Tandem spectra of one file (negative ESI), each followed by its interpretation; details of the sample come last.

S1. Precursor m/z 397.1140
strong (>30%): 130.087 [C6H12NO2-]
medium (5-30%): 203.086
weak (<5%): 59.015 116.051 130.054 131.091 142.058 159.088 201.023 241.037
Assignment: Formula only (level 4): ion C20H18FN4O2S-; adduct uncertain. Eluted at 4.2 min.

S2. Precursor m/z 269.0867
strong (>30%): 89.024 [C3H5O3- loss of C6H12O6]
medium (5-30%): 71.012
weak (<5%): 43.019 44.996 59.014 [C2H3O2-] 73.030 85.028 100.009 101.023 113.026
Assignment: Ion formula C9H17O9-; adduct and structure open. Eluted at 4.3 min.

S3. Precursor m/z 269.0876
strong (>30%): 89.024 [C3H5O3- loss of C6H12O6]
medium (5-30%): 43.018 [C2H3O-] 59.014 [C2H3O2-]
weak (<5%): 71.014 [C3H3O2- loss of C6H14O7] 130.087
Assignment: Ion formula C9H17O9-; adduct and structure open. Eluted at 4.4 min.

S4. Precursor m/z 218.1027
strong (>30%): 71.051 [C4H7O- (*C(C)(C)CO)] 88.040 [C3H6NO2- loss of C6H10O3] 146.082 [C6H12NO3- (*NC(=O)C(O)C(C)(C)CO)]
medium (5-30%): 41.996 44.015 [CH2NO- loss of C8H14O4] 59.010 71.011 99.044 [C5H7O2- loss of C4H9NO3] 116.074
weak (<5%): 43.024
Assignment: [M-H]- of pantothenic acid (C9H17NO5); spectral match. CC(C)(CO)C(O)C(=O)NCCC(=O)O. Belongs to Organic oxygen compounds > Organooxygen compounds. Eluted at 4.4 min.

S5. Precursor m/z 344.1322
strong (>30%): 89.022 164.069
medium (5-30%): 59.015 [C2H3O2-] 71.016 72.008 [C2H2NO2-] 103.054 [C8H7-] 113.024 [C5H5O3-] 146.045 [C5H8NO4- loss of C10H14O4] 147.048
weak (<5%): 85.025
Assignment: Ion formula C15H22NO8-; adduct and structure open. Eluted at 4.4 min.
Structure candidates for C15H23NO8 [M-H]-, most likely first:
  NC(Cc1ccccc1)C(=O)OC(O)C(O)C(O)C(O)C(O)CO: 0.34
  O=C(O)C(Cc1ccccc1)NC(O)C(O)C(O)C(O)C(O)CO: 0.08
  other: 0.58

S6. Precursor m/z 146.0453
strong (>30%): 43.019 [C2H3O- loss of C3H5NO3] 58.032
medium (5-30%): 41.004 [C2HO- loss of C3H7NO3] 72.048 74.024 [C2H4NO2- loss of C3H4O2] 100.041 [C4H6NO2- loss of CH2O2]
weak (<5%): 44.012 55.020 71.013 84.047
Assignment: Ion formula C5H8NO4-; adduct and structure open. Class: Carboxylic acids and derivatives. Possibly formed in the source. Eluted at 4.4 min.

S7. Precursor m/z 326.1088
strong (>30%): 146.045 [C5H8NO4- loss of C6H12O6]
medium (5-30%): 58.030 [C2H4NO-] 102.057 [C4H8NO2-] 130.089
weak (<5%): 43.019 74.027 84.048
Assignment: Ion formula C11H20NO10-; adduct and structure open. Another ion of the same compound would help confirm this. Eluted at 4.5 min.

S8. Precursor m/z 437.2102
strong (>30%): 88.039 218.102 [C9H16NO5-]
medium (5-30%): 144.031 [C5H6NO4-] 146.079 430.207
weak (<5%): 71.016 89.044 130.089 219.108 219.118
Assignment: Ion formula C18H33N2O10-; adduct and structure open. Class: Organooxygen compounds. Eluted at 4.5 min.

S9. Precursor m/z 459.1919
strong (>30%): 88.040 [C3H6NO2-] 218.104 [C9H16NO5-]
medium (5-30%): 146.082 [C6H12NO3-] 219.114 417.227 459.195 [C18H32N2NaO10- (precursor)]
weak (<5%): 71.013 240.085 [C9H15NNaO5-] 373.214 415.246
Assignment: Ion formula C18H32N2NaO10-; adduct and structure open. Another ion of the same compound would help confirm this. Eluted at 4.5 min.

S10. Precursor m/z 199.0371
strong (>30%): 78.960 [O3P- loss of C5H12O3]
medium (5-30%): 74.027 125.000 [C2H6O4P- loss of C3H6O2]
weak (<5%): 62.959 96.962 116.925 152.991
Assignment: Ion C5H12O6P-, likely [M-H]- of C5H13O6P; structure open. Eluted at 4.5 min.
Structure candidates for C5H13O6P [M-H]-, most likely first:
  2,3-dihydroxypropyl ethyl hydrogen phosphate, CCOP(=O)(O)OCC(O)CO: 0.29
  1,3-dihydroxypropan-2-yl ethyl hydrogen phosphate, CCOP(=O)(O)OC(CO)CO: 0.26
  other: 0.45

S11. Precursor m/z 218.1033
strong (>30%): 44.014 [CH2NO- loss of C8H14O4] 71.051 [C4H7O- (*C(C)(C)CO)] 88.040 [C3H6NO2- loss of C6H10O3] 99.044 [C5H7O2- loss of C4H9NO3] 146.080
medium (5-30%): 42.000 [CNO- cyanate] 59.015 [C2H3O2- acetate or sugar cross-ring ion] 71.013 [C3H3O2- loss of C6H13NO3] 71.028 116.071 [C5H10NO2- loss of C4H6O3]
Assignment: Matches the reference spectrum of pantothenic acid. Formula C9H17NO5, ion [M-H]-, structure CC(C)(CO)C(O)C(=O)NCCC(=O)O. Belongs to Organic oxygen compounds / Organooxygen compounds. Possibly an in-source product of S9. Eluted at 4.5 min.

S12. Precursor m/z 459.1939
strong (>30%): 218.104 [C9H16NO5-] 459.192 [C18H32N2NaO10- (precursor)]
medium (5-30%): 88.040 [C3H6NO2-] 145.034 146.050 146.084 [C6H12NO3-] 186.045 187.039 240.082 [C18H10N-] 348.099
Assignment: Ion formula C18H32N2NaO10-; adduct and structure open. Another ion of the same compound would help confirm this. Eluted at 4.5 min.

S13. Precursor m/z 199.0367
strong (>30%): 78.959 [O3P- loss of C5H12O3]
medium (5-30%): 125.000 [C2H6O4P- loss of C3H6O2]
weak (<5%): 62.963 74.022 85.013 89.026 96.969 [H2O4P- loss of C5H10O2] 152.994
Assignment: Ion formula C5H12O6P-; adduct and structure open. Eluted at 4.5 min.

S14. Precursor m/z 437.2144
strong (>30%): 88.038 218.102 [C9H16NO5-]
medium (5-30%): 146.083 [C6H12NO3-]
weak (<5%): 71.013 144.032 217.123 219.109
Assignment: Ion formula C18H33N2O10-; adduct and structure open. Class: Organooxygen compounds. Eluted at 4.6 min.

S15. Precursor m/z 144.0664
strong (>30%): 41.997 54.035 [C3H4N- loss of C3H6O3] 59.015 [C2H3O2- loss of C4H7NO] 102.058
Assignment: Ion formula C6H10NO3-; adduct and structure open. Eluted at 4.6 min.

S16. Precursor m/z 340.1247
strong (>30%): 116.034 [C4H6NO3-] 119.035 [C4H7O4-] 128.036 [C5H6NO3-] 160.062 [C6H10NO4- loss of C6H12O6]
medium (5-30%): 59.013 [C2H3O2-] 71.013 [C3H3O2-] 72.044 [C3H6NO-] 74.023 89.023 [C3H5O3-] 111.018
Assignment: Ion formula C12H22NO10-; adduct and structure open. Eluted at 4.6 min.
Structure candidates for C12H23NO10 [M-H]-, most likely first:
  Trehalosamine, NC1C(OC2OC(CO)C(O)C(O)C2O)OC(CO)C(O)C1O: 0.06
  NC(C=O)C(OC1OC(CO)C(O)C(O)C1O)C(O)C(O)CO: 0.05
  other: 0.89

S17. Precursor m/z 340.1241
strong (>30%): 128.034 [C5H6NO3-]
medium (5-30%): 59.017 71.014 [C3H3O2-] 74.023 89.023 [C3H5O3-] 119.031
weak (<5%): 41.003 101.022 148.065 160.057
Assignment: Ion formula C12H22NO10-; adduct and structure open. Eluted at 4.7 min.
Structure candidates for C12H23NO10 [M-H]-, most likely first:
  Trehalosamine, NC1C(OC2OC(CO)C(O)C(O)C2O)OC(CO)C(O)C1O: 0.06
  NC(C=O)C(OC1OC(CO)C(O)C(O)C1O)C(O)C(O)CO: 0.05
  other: 0.89

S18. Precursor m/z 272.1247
strong (>30%): 61.989 87.059 88.040 [C3H6NO2- loss of C8H12N2O3] 115.083 124.040 [C6H6NO2- loss of C5H12N2O3] 128.031 130.090 186.123 [C8H16N3O2- loss of C3H2O3]
medium (5-30%): 42.000 [CNO-] 58.032
Assignment: Ion formula C11H18N3O5-; adduct and structure open. Eluted at 4.7 min.

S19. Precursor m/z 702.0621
strong (>30%): 210.039 292.041 314.022 374.041 396.028 478.030
medium (5-30%): 128.037 [C2H7FNO4-] 305.021 456.047 560.036
Assignment: Formula C20H24F3NO23 ([M-H]-), rings plus double bonds: 8. No structure assigned. Eluted at 5.1 min.

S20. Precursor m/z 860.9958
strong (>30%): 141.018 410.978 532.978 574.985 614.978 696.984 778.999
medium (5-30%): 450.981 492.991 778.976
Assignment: Unassigned. Eluted at 5.4 min.

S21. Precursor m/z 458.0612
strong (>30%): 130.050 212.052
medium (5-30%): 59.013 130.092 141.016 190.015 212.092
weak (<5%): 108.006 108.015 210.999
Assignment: Unknown. Eluted at 5.5 min.

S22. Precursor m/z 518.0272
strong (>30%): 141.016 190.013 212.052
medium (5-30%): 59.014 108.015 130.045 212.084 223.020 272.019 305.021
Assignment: Unassigned. Eluted at 5.5 min.

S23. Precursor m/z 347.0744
strong (>30%): 113.024 [C5H5O3-]
medium (5-30%): 59.014 [C2H3O2-] 71.015 [C3H3O2-] 85.031 [C4H5O2-] 88.038 105.016 105.025 149.043 152.038 192.043
Assignment: Ion formula C11H20ClO10-; adduct and structure open. Another ion of the same compound would help confirm this. Eluted at 5.6 min.

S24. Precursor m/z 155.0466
strong (>30%): 59.015 [C2H3O2- loss of C4H4N2O] 81.050 93.045 [C5H5N2- loss of CH2O3] 109.043
medium (5-30%): 44.999 [CHO2- loss of C5H6N2O] 66.029 66.037 67.030 [C3H3N2- loss of C3H4O3] 72.994 [C2HO3- loss of C4H6N2] 76.973
Assignment: Ion formula C6H7N2O3-; adduct and structure open. Class: Azoles. Eluted at 5.6 min.

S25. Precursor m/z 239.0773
strong (>30%): 59.014 [C2H3O2- loss of C6H12O6] 71.016
medium (5-30%): 89.023 [C3H5O3- loss of C5H10O5]
weak (<5%): 55.018 73.029 74.024 85.032 88.042 101.026 118.055
Assignment: Ion formula C8H15O8-; adduct and structure open. Eluted at 5.7 min.
Structure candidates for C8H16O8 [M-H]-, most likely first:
  2-(2,2-dihydroxyethoxy)-6-(hydroxymethyl)oxane-3,4,5-triol, OCC1OC(OCC(O)O)C(O)C(O)C1O: 0.11
  glycero-galacto-Octulose, OCC(O)C1OC(O)(CO)C(O)C(O)C1O: 0.06
  2-(1,2-dihydroxyethoxy)-6-(hydroxymethyl)oxane-3,4,5-triol, OCC(O)OC1OC(CO)C(O)C(O)C1O: 0.05
  6-(1,2,3-trihydroxypropyl)oxane-2,3,4,5-tetrol, OCC(O)C(O)C1OC(O)C(O)C(O)C1O: 0.04
  other: 0.74

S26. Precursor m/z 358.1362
strong (>30%): 89.023 [C3H5O3-] 118.050 [C4H8NO3-] 149.043
medium (5-30%): 59.016 71.014 [C3H3O2-] 74.027 101.026 113.022 119.037 131.036 [C5H7O4-]
Assignment: Ion formula C12H24NO11-; adduct and structure open. Eluted at 5.7 min.

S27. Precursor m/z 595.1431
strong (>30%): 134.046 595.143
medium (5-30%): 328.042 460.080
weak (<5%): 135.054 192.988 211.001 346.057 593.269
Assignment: Ion C20H24N10O10P-, likely [M-H]- of C20H25N10O10P; structure open. Class: Purine nucleotides. Eluted at 5.8 min.
Structure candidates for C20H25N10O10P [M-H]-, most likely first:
  Nc1ncnc2c1ncn2C1OC(COP(=O)(O)OC2C(CO)OC(n3cnc4c(N)ncnc43)C2O)C(O)C1O: 0.43
  Nc1ncnc2c1ncn2C1OC(COP(=O)(O)OC2C(O)C(CO)OC2n2cnc3c(N)ncnc32)C(O)C1O: 0.10
  COC1OC(n2cnc3c(N)ncnc32)C(O)C1OP(=O)(O)OCC1OC(n2cnc3c(N)ncnc32)C(O)C1O: 0.09
  Nc1ncnc2c1ncn2C1OC(CO)C(OP(=O)(O)OC2C(CO)OC(n3cnc4c(N)ncnc43)C2O)C1O: 0.06
  Nc1ncnc2c1ncn2C1OC(COP(=O)(O)OCC2OC(n3cnc4c(N)ncnc43)C(O)C2O)C(O)C1O: 0.04
  other: 0.28

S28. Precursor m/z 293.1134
strong (>30%): 127.054 128.034 [C5H6NO3- loss of C9H11NO2] 147.046 [C9H7O2- loss of C5H10N2O3] 164.069
medium (5-30%): 72.004 74.022 74.029 91.051 [C2H7N2O2-] 109.040 [C5H5N2O- loss of C9H12O4] 118.047
Assignment: Ion formula C14H17N2O5-; adduct and structure open. Class: Carboxylic acids and derivatives. Eluted at 5.8 min.

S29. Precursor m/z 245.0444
strong (>30%): 78.959 [O3P- loss of C6H14O5] 152.997
medium (5-30%): 96.969 [H2O4P- loss of C6H12O4] 171.005 [C3H8O6P- loss of C3H6O2]
weak (<5%): 100.023 144.049 245.045 [C6H14O8P- (precursor)]
Assignment: Ion formula C6H14O8P-; adduct and structure open. Eluted at 5.8 min.

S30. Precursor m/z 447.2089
strong (>30%): 130.089 [C6H12NO2-] 327.162
medium (5-30%): 118.049 179.049 183.118 [C14H15-] 196.069 210.072 [C5H12N3O6-] 227.103 [C10H15N2O4-] 319.175 447.214 [C18H31N4O9- (precursor)]
Assignment: Ion C18H31N4O9-, likely [M-H]- of C18H32N4O9; structure open. Eluted at 5.9 min.
Structure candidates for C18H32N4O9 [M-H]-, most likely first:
  CC(=O)NC1C(NC(=O)CC(N)C(=O)NC(CC(C)C)C(=O)O)OC(CO)C(O)C1O (in silico): 0.09
  CCC(C)C(NC(=O)C(N)CC(=O)NC1OC(CO)C(O)C(O)C1NC(C)=O)C(=O)O (in silico): 0.04
  other: 0.87

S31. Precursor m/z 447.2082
strong (>30%): 130.087 [C6H12NO2-] 327.160
medium (5-30%): 113.036 [C4H5N2O2-] 183.112 [C9H15N2O2-] 196.071 [C8H10N3O3-] 210.078 [C10H12NO4-] 227.106 447.202
weak (<5%): 244.127 303.064
Assignment: Ion C18H31N4O9-, likely [M-H]- of C18H32N4O9; structure open. Eluted at 5.9 min.
Structure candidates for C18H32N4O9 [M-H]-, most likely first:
  CC(=O)NC1C(NC(=O)CC(N)C(=O)NC(CC(C)C)C(=O)O)OC(CO)C(O)C1O (in silico): 0.09
  CCC(C)C(NC(=O)C(N)CC(=O)NC1OC(CO)C(O)C(O)C1NC(C)=O)C(=O)O (in silico): 0.04
  other: 0.87

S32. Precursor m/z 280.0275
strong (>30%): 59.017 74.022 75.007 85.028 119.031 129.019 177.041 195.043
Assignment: No annotation. Eluted at 6.0 min.

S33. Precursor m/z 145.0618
strong (>30%): 41.998 [CNO- loss of C4H9NO2]
medium (5-30%): 56.994 58.027 74.026 [C2H4NO2- loss of C3H5NO] 84.043 127.050 [C5H7N2O2- loss of H2O]
Assignment: Ion formula C5H9N2O3-; adduct and structure open. Class: Carboxylic acids and derivatives. Eluted at 6.1 min.

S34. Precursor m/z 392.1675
strong (>30%): 171.077 [C7H11N2O3-]
medium (5-30%): 59.014 [C2H3O2-] 89.029 100.040 [C4H6NO2-] 119.034 127.090 392.170 [C15H26N3O9- (precursor)]
weak (<5%): 54.037 88.042 101.026
Assignment: Ion C15H26N3O9-, likely [M-H]- of C15H27N3O9; structure open. Class: Organooxygen compounds. Eluted at 6.1 min.
Structure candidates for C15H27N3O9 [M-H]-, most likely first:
  CC(=O)NC1C(OC(C)C(N)C(=O)NC(C)C(=O)O)OC(CO)C(O)C1O (in silico): 0.09
  CC(=O)NC1C(OC(C)C(NC(=O)C(C)N)C(=O)O)OC(CO)C(O)C1O (in silico): 0.05
  other: 0.86

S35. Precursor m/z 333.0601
strong (>30%): 78.958 [O3P-] 171.007 [C3H8O6P- loss of C6H10O5]
medium (5-30%): 87.012 96.969 [H2O4P-] 96.974 152.999
weak (<5%): 87.004 98.058 104.035 145.061
Assignment: Ion C9H18O11P-, likely [M-H]- of C9H19O11P; structure open. Eluted at 6.2 min.
Structure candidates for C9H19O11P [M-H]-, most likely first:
  Glycerylphosphoinositol, O=P(O)(OCC(O)CO)OC1C(O)C(O)C(O)C(O)C1O: 0.10
  O=P(O)(OCC(O)CO)OC1OC(CO)C(O)C(O)C1O: 0.03
  other: 0.87

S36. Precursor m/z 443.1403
strong (>30%): 71.015 [C3H3O2-] 85.030 [C4H5O2-] 113.024 [C5H5O3-] 131.044
medium (5-30%): 89.021 95.014 [C5H3O2-] 104.034 131.030 143.053 149.038
Assignment: Ion formula C16H27O14-; adduct and structure open. Class: Organooxygen compounds. Eluted at 6.2 min.

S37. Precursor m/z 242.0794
strong (>30%): 78.958 [O3P- loss of C7H17NO3]
medium (5-30%): 152.997 168.044 [C4H11NO4P- loss of C3H6O2]
weak (<5%): 96.972
Assignment: Ion formula C7H17NO6P-; adduct and structure open. Eluted at 6.2 min.

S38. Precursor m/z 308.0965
strong (>30%): 87.009 [C3H3O3-]
medium (5-30%): 98.064 170.044
weak (<5%): 43.018 [C2H3O-] 59.012 104.037 126.044 151.093 154.066
Assignment: C11H19NO9, seen as [M-H]-. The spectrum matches N-acetylneuraminate, CC(O)=NC1C(O)CC(O)(C(=O)O)OC1C(O)C(O)CO (MSI level 2). The spectrum does not separate it from Aceneuramic acid (CC(=O)NC(C(O)CC(=O)C(=O)O)C(O)C(O)C(O)CO). Belongs to Organic oxygen compounds > Organooxygen compounds. Eluted at 6.2 min.

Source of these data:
Sample origin: Homo sapiens
Instrument: ABI Sciex 6600 TripleTOF
Study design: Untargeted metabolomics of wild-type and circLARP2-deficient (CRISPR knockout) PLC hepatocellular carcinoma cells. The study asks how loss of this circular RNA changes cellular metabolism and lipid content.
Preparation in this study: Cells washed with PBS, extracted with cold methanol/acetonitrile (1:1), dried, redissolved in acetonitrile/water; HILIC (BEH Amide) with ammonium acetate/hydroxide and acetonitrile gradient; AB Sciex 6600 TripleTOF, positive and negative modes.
Sample metadata: strain: PLC/PRF/5 (PLC) hepatocellular carcinoma cell line; material: Cultured cells; genotype: circLARP2 knockout; chromatography: HILIC; ACQUITY UPLC BEH Amide (100 x 2.1mm,1.7um)
Study: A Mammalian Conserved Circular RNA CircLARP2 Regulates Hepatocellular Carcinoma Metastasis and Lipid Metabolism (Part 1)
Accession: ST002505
